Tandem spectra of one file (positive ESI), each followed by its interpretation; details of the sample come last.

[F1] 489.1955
strong (>30%): 489.1933 [C20H34NaO12+ precursor]
medium (5-30%): 429.1723 427.1924 [C19H32NaO9+ (CH2O3 lost)] 345.1515
weak (<5%): 471.1828 [C20H32NaO11+ (H2O lost)] 430.1742 428.1962 387.1599 327.1406 [C14H24NaO7+ (C6H10O5 lost)] 259.0820 [C11H15O7+]
Likely formula C20H34O12 ([M+Na]+, ion C20H34NaO12+). Class: Saccharolipids. Observed at 253 s.

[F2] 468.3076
strong (>30%): 184.0723 [C5H15NO4P+]
medium (5-30%): 468.3062 [C22H47NO7P+ precursor] 285.2396 [C17H33O3+ (C5H14NO4P lost)] 185.0753 184.0466 124.9992 [C2H6O4P+] 104.1068 [C5H14NO+] 86.0960 [C5H12N+]
lysophosphatidylcholine; LPC 14:0; C22H46NO7P; [M+H]+. Observed at 385 s.

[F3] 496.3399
strong (>30%): 184.0727 [C5H15NO4P+]
medium (5-30%): 496.3421 [C24H51NO7P+ precursor] 185.0756 124.9989 [C2H6O4P+] 104.1067 [C5H14NO+]
weak (<5%): 479.3409 478.3369 313.2675 258.1105 199.0341 186.0769 181.0242 105.1083 86.0969 [C5H12N+]
LPC 16:0, C24H50NO7P, [M+H]+; lysophosphatidylcholine by its class-specific fragments. Branching and the place of the chain on the backbone are not determined. Observed at 423 s.

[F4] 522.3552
strong (>30%): 184.0728 [C5H15NO4P+]
medium (5-30%): 522.3553 [C26H53NO7P+ precursor] 258.1091 [C8H21NO6P+] 124.9978 104.1066 [C5H14NO+]
weak (<5%): 339.2842 185.0761
Lipid: LPC 18:1 (C26H52NO7P, [M+H]+). Observed at 431 s.

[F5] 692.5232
strong (>30%): 184.0723 [C5H15NO4P+]
medium (5-30%): 550.4919 [C31H69NO4P+ (C6H6O4 lost)] 549.4866 [C35H65O4+ (C2H10NO4P lost)] 185.0738
weak (<5%): 692.5303 689.6414 265.2469 211.2017 124.9995
Level 3: PC 29:0 | C37H74NO8P | [M+H]+. Observed at 569 s.

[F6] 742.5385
strong (>30%): 602.5231 601.5188 [C39H69O4+ (C2H8NO4P lost)]
medium (5-30%): 739.5101 603.5246 306.2794 [C20H36NO+] 265.2501 [C18H33O+]
weak (<5%): 696.4689 604.5374 602.4459 601.4064 600.5046 599.5040 [C39H67O4+ (C2H10NO4P lost)] 598.4853 576.5103 339.2883 337.2720 308.2951 264.2346 263.2332 245.2284 164.0070 137.1308 135.1188 123.1146 121.1001 120.9657 109.1018 95.0850
[M+H]+ of PE 36:3, C41H76NO8P (rule-based lipid annotation). Observed at 573 s.

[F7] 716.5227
strong (>30%): 576.5060 575.5043 [C37H67O4+ (C2H8NO4P lost)] 262.2518 [C18H32N+]
medium (5-30%): 696.5475 577.5077 534.4887 517.4794 516.4784 504.4825 306.2783 [C20H36NO+] 280.2630 [C18H34NO+] 272.2586 [C16H34NO2+] 263.2544 250.2516 [C17H32N+] 239.2363 [C16H31O+] 184.0727 [C5H15NO4P+]
weak (<5%): 599.5010 535.4899 518.4906 [C34H64NO2+ (C5H11O6P lost)] 337.2722 [C21H37O3+] 313.2695 282.2792 264.2603 233.2279 163.1481 135.1140 121.1002 [C9H13+] 95.0864
Ion formula C39H75NO8P+; adduct and structure open. Class: Glycerophospholipids. Observed at 595 s.

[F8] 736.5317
strong (>30%): 736.5334 601.5179 [C39H69O4+ (C3H6NO3P lost)]
medium (5-30%): 695.4679 599.4937 597.4814 184.0718 [C5H15NO4P+] 164.0081 120.9642
weak (<5%): 733.5420 598.4857 576.5049 575.5026 [C37H67O4+ (C5H8NO3P lost)] 554.5140 [C34H68NO4+ (C8H7O3P lost)] 282.2776 [C18H36NO+] 265.2544 263.2399 185.0783
Level 3: PC O-34:6 | C42H74NO7P | [M+H]+. Observed at 597 s.

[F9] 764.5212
strong (>30%): 627.5364 623.5020 601.5189 [C39H69O4+ (C2H7NNaO4P lost)] 184.0728 164.0082 [C2H8NNaO4P+]
medium (5-30%): 764.5190 [C41H76NNaO8P+ precursor] 762.5870 761.5856 722.4828 [C39H72NaO8P+•] 721.4670 [C38H69NNaO8P+•] 628.5305 [C40H70NO4+ (CH6NaO4P lost)] 626.5201 625.5138 624.4977 602.5279 576.5109 185.0754 120.9656
weak (<5%): 577.5041 439.2163 341.3066 284.8198 124.9985
Ion formula C41H76NNaO8P+; adduct and structure open. Class: Glycerophospholipids. Observed at 599 s.

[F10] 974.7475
strong (>30%): 633.6393 632.6351 [C42H82NO2+] 283.0177 264.2670 [C18H34N+]
medium (5-30%): 972.6547 971.6572 957.7571 956.7415 [C54H102NO12+ (H2O lost)] 804.5570 634.6456 616.6360 [C42H82NO+] 615.6323 614.6264 575.5060 306.2807 304.2654 283.2798 282.2797 [C18H36NO+] 278.2845 265.2719 252.2651
weak (<5%): 958.7483 805.5573 794.6837 [C48H92NO7+ (C6H12O6 lost)] 736.5267 602.6254 597.4838 266.2761
[M+H]+ of C54H103NO13. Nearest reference: Hex2Cer 18:1;O2/24:0; the fit is partial. Belongs to dihexosylceramide. Observed at 601 s.

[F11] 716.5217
strong (>30%): 576.5073 575.5020 [C37H67O4+ (C2H8NO4P lost)] 184.0725 [C5H15NO4P+]
medium (5-30%): 577.5132 313.2734 [C19H37O3+] 306.2803 262.2535 [C18H32N+] 95.0857 [C7H11+]
weak (<5%): 622.4814 621.4811 600.4957 599.5067 578.5115 516.4780 307.2838 282.2777 280.2612 263.2390 245.2214 239.2378 221.2240 185.0758 161.1358 125.0000 123.1190 121.1025 109.1014
Ion formula C39H75NO8P+; adduct and structure open. Class: Glycerophospholipids. Observed at 603 s.

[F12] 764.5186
strong (>30%): 764.5228 [C41H76NNaO8P+ precursor] 627.5347 184.0729 164.0086
medium (5-30%): 762.5792 761.5715 722.4708 [C38H70NNaO8P+ (C3H6 lost)] 721.4784 [C39H71NaO8P+ (C2H5N lost)] 628.5389 626.5086 625.5124 624.5042 623.5033 602.5203 601.5201 [C39H69O4+ (C2H7NNaO4P lost)] 576.5074 575.5039 332.2932 265.2506 185.0736 163.1512 120.9661
Ion formula C41H76NNaO8P+; adduct and structure open. Class: Glycerophospholipids. Observed at 604 s.

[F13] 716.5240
strong (>30%): 576.5078 575.5028 [C37H67O4+ (C2H8NO4P lost)] 184.0718 [C5H15NO4P+]
medium (5-30%): 577.5127 536.5049 313.2726 [C19H37O3+] 263.2365 [C18H31O+] 239.2374 [C16H31O+]
weak (<5%): 622.4935 621.4788 599.5103 538.5266 337.2775 314.2798 306.2768 [C20H36NO+] 282.2790 [C18H36NO+] 264.2374 262.2566 247.2390 240.2388 124.9990 123.1155 109.1009 [C8H13+] 83.0841
Ion formula C39H75NO8P+; adduct and structure open. Class: Glycerophospholipids. Observed at 605 s.

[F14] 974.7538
strong (>30%): 633.6384 632.6340 [C42H82NO2+] 264.2677 [C18H34N+]
medium (5-30%): 957.7415 [C54H103NO12+•] 956.7413 [C54H102NO12+ (H2O lost)] 634.6392 615.6288 614.6246 [C42H80NO+] 575.5060 304.2615 292.3020 283.2828 283.0178 282.2803 278.2841 265.2693 252.2668 [C17H34N+]
weak (<5%): 972.6523 971.6594 958.7359 795.6896 794.6830 [C48H92NO7+ (C6H12O6 lost)] 616.6453 602.6284 597.4883 573.4839 369.3886 306.2780
Level 3: C54H103NO13 | [M+H]+ | Hex2Cer 18:1;O2/24:0 or isomer. Belongs to dihexosylceramide. Observed at 607 s.

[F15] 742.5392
strong (>30%): 602.5239 601.5189 [C39H69O4+ (C2H8NO4P lost)]
medium (5-30%): 603.5294 265.2520 [C18H33O+] 184.0738
weak (<5%): 740.5497 739.5529 601.4073 599.4941 598.4904 339.2909 337.2702 308.2924 306.2765 263.2344 [C18H31O+] 247.2431 245.2263 185.0779 163.1477 149.1334 137.1296 135.1168 123.1171 121.0984 109.1015 95.0831 93.0710 81.0692
Ion formula C41H77NO8P+; adduct and structure open. Class: Glycerophospholipids. Observed at 610 s.

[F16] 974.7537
strong (>30%): 633.6391 632.6349 [C42H82NO2+] 264.2677 [C18H34N+]
medium (5-30%): 957.7419 [C54H103NO12+•] 956.7381 [C54H102NO12+ (H2O lost)] 634.6398 616.6401 615.6253 614.6273 602.6209 [C41H80NO+] 575.5020 306.2784 304.2634 292.2968 283.2759 283.0207 282.2784 [C18H36NO+] 278.2809 265.2714 252.2695
weak (<5%): 972.6769 971.6592 958.7333 804.5700 794.6945 651.6454 597.4936 266.2829
[M+H]+ of C54H103NO13. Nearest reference: Hex2Cer 18:1;O2/24:0; the fit is partial. (dihexosylceramide). Observed at 612 s.

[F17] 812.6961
strong (>30%): 264.2680 [C18H34N+]
medium (5-30%): 795.6879 794.6862 [C48H92NO7+ (H2O lost)] 633.6431 632.6334 [C42H82NO2+ (C6H12O6 lost)] 614.6257 292.3017 282.2745 265.2714 252.2667 [C17H34N+] 184.0732
weak (<5%): 796.6907 634.6401 616.6331 [C42H82NO+ (C6H12O7 lost)] 615.6304 602.6265 479.3705 368.3894 293.3013 283.2799 279.2876 278.2852 266.2755 264.2016
Level 3: HexCer 18:1;O2/24:0 | C48H93NO8 | [M+H]+. Observed at 627 s.

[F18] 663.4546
strong (>30%): 607.3922 [C38H56O4P+ (C4H8 lost)] 552.3324 551.3289 [C34H48O4P+ (C8H16 lost)] 496.2688 495.2666 [C30H40O4P+ (C12H24 lost)]
medium (5-30%): 663.4498 [C42H64O4P+ precursor] 608.3968 553.3328 497.2717 440.2065 439.2054
weak (<5%): 609.3954 383.1312
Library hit: Tris(2,4-di-tert-butylphenyl)phosphate; C42H63O4P; [M+H]+; CC(C)(C)c1ccc(OP(=O)(Oc2ccc(C(C)(C)C)cc2C(C)(C)C)Oc2ccc(C(C)(C)C)cc2C(C)(C)C)c(C(C)(C)C)c1. Class: Organic phosphoric acids and derivatives. Observed at 706 s.

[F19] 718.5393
strong (>30%): 578.5212 577.5197 [C37H69O4+ (C2H8NO4P lost)] 184.0729 [C5H15NO4P+]
medium (5-30%): 579.5291 [C37H71O4+ (C2H6NO4P lost)] 265.2512 [C18H33O+] 239.2346 [C16H31O+]
weak (<5%): 339.2889 313.2735 309.2978 308.2945 [C20H38NO+] 137.1297 109.1018 99.1174
Ion formula C39H77NO8P+; adduct and structure open. Class: Glycerophospholipids. Observed at 792 s.

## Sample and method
Source given for the study: food metagenome
MS platform: maXis
Method: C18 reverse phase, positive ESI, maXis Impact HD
Material: beverage
Extract: ethanol-water
Project: GFOP - Food - Plate1-26;28
MassIVE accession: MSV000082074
